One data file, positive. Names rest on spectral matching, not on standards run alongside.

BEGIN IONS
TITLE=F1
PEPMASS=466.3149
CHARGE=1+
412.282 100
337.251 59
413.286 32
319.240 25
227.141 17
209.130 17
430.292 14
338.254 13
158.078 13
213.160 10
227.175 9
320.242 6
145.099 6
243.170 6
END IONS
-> Level 3: C26H43NO6 | [M+H]+ | glycocholic acid or isomer | CC(CCC(=O)NCC(=O)O)C1CCC2C3C(O)CC4CC(O)CCC4(C)C3CC(O)C12C. tR 4.1 min.
Assigned peaks: 430.292 C26H40NO4+ (loss of 2 H2O); 412.282 C26H38NO3+ (loss of 3 H2O); 337.251 C24H33O+ (loss of C2H11NO5); 319.240 C24H31+ (loss of C2H13NO6); 227.141 C16H19O+; 209.130 C16H17+

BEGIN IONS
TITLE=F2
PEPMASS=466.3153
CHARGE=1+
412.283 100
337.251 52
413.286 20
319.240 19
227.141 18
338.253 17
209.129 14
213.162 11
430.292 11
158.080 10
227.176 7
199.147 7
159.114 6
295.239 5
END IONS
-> Level 3: C26H43NO6 | [M+H]+ | glycocholic acid or isomer | CC(CCC(=O)NCC(=O)O)C1CCC2C3C(O)CC4CC(O)CCC4(C)C3CC(O)C12C. tR 4.2 min.
Assigned peaks: 430.292 C26H40NO4+ (loss of 2 H2O); 412.283 C26H38NO3+ (loss of 3 H2O); 337.251 C24H33O+ (loss of C2H11NO5); 319.240 C24H31+ (loss of C2H13NO6); 227.176 C17H23+; 227.141 C16H19O+; 213.162 C16H21+; 199.147 C15H19+; 158.080 C7H12NO3+

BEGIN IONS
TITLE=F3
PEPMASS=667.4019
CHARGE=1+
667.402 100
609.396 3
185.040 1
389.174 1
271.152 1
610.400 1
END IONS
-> Likely formula C34H60O11 ([M+Na]+, ion C34H60NaO11+). This ion alone may not settle the call. tR 6.6 min.
Assigned peaks: 667.402 C34H60NaO11+ precursor; 389.174 C16H30NaO9+

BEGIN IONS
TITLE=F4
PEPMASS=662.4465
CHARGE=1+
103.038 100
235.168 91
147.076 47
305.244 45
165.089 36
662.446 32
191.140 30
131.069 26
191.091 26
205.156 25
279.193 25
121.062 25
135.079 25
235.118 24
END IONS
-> Likely formula C34H60O11 ([M+NH4]+, ion C34H64NO11+). Likely class: Benzene and substituted derivatives. tR 6.6 min.
Ranked candidates for C34H60O11 [M+NH4]+: CCC(C)(C)c1ccc(OCCOCCOCCOCCOCCOCCOCCOCCOCC(=O)O)c(C(C)(C)CC)c1 (in silico) (20%); something else (80%)
Assigned peaks: 662.446 C34H64NO11+ precursor; 305.244 C20H33O2+; 279.193 C17H27O3+; 235.168 C15H23O2+; 235.118 C10H19O6+; 205.156 C14H21O+; 191.140 C13H19O+; 191.091 C8H15O5+; 165.089 C10H13O2+; 135.079 C9H11O+; 131.069 C6H11O3+; 103.038 C4H7O3+

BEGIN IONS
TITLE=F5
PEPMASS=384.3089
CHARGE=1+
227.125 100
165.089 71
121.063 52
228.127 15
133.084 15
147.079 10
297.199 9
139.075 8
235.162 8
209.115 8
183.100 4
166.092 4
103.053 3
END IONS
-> Likely formula C22H38O4 ([M+NH4]+, ion C22H42NO4+). Likely class: Benzene and substituted derivatives. tR 6.7 min.
Assigned peaks: 227.125 C12H19O4+ (loss of C10H23N); 209.115 C12H17O3+ (loss of C10H25NO); 183.100 C10H15O3+; 165.089 C10H13O2+; 147.079 C10H11O+; 139.075 C8H11O2+; 121.063 C8H9O+

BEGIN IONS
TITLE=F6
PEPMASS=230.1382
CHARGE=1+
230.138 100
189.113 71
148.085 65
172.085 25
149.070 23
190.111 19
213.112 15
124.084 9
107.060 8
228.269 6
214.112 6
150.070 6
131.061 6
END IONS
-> Composition C12H16N5+; not identified further. Likely class: Diazines. tR 12.1 min.
Assigned peaks: 230.138 C12H16N5+ precursor; 213.112 C12H13N4+ (loss of NH3); 189.113 C10H13N4+ (loss of C2H3N); 172.085 C10H10N3+ (loss of C2H6N2); 131.061 C8H7N2+ (loss of C4H9N3); 107.060 C6H7N2+ (loss of C6H9N3)

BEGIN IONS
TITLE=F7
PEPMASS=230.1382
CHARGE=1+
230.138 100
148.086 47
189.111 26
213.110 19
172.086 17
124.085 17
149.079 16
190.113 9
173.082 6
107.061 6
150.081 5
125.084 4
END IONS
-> Composition C12H16N5+; not identified further. Likely class: Diazines. tR 12.2 min.
Assigned peaks: 230.138 C12H16N5+ precursor; 189.111 C10H13N4+ (loss of C2H3N); 173.082 C9H9N4+ (loss of C3H7N); 172.086 C10H10N3+ (loss of C2H6N2); 148.086 C8H10N3+ (loss of C4H6N2); 124.085 C6H10N3+ (loss of C6H6N2); 107.061 C6H7N2+ (loss of C6H9N3)

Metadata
The study covers: Blanks, Standards, Soil
Study design: Soil samples, solvent and system blanks, and retention time standard mixes supporting a 3D LC-MS imaging study of tomato and pepper plants. The runs are support data with no treatment comparison.
Run details: material: soil
Project: 3D Nightshades Soils, Blanks, Standards
